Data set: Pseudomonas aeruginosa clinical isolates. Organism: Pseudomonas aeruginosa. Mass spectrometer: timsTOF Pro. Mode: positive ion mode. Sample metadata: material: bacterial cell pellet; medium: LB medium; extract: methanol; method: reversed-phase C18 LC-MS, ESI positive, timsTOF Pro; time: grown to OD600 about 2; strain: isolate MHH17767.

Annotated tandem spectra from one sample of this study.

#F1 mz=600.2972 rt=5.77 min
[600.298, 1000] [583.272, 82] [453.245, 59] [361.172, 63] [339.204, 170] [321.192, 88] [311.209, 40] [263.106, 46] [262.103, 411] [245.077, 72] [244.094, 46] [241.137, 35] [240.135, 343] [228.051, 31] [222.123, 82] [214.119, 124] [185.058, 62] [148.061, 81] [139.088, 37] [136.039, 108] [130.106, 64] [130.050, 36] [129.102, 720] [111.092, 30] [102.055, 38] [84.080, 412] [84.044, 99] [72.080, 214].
C25H42N7O10+; most likely C25H41N7O10 as [M+H]+. No structure assigned. Class: Peptidomimetics.
Structure candidates for C25H41N7O10 [M+H]+, most likely first: CC(C)C(NC(=O)C(CCCCN)NC(=O)C1CCC(=O)N1)C(=O)NC(CC(N)=O)C(=O)NC(CCC(=O)O)C(=O)O (in silico) 0.18; not listed 0.82

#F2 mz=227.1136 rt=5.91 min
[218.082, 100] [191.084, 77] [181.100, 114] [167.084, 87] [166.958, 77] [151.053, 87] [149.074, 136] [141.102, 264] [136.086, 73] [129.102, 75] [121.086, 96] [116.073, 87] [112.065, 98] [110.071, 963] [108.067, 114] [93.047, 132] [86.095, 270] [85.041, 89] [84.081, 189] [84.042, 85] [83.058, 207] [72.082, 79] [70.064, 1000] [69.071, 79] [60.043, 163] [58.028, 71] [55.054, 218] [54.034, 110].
The ion is C9H15N4O3+. May be an in-source fragment.

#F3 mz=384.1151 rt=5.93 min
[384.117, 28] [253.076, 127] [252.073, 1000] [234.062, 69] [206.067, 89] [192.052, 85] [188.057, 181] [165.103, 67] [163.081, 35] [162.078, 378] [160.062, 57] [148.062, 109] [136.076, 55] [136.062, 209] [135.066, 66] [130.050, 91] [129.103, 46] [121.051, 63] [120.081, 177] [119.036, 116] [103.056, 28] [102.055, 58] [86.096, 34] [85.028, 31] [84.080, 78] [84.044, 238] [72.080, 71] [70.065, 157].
Level 3: C14H17N5O8 | [M+H]+ | S-N6-succinyladenosine or isomer | OC1C(O)C(CO)OC1n1cnc2c(NC(CC(=O)O)C(=O)O)ncnc21. (Purine nucleosides)
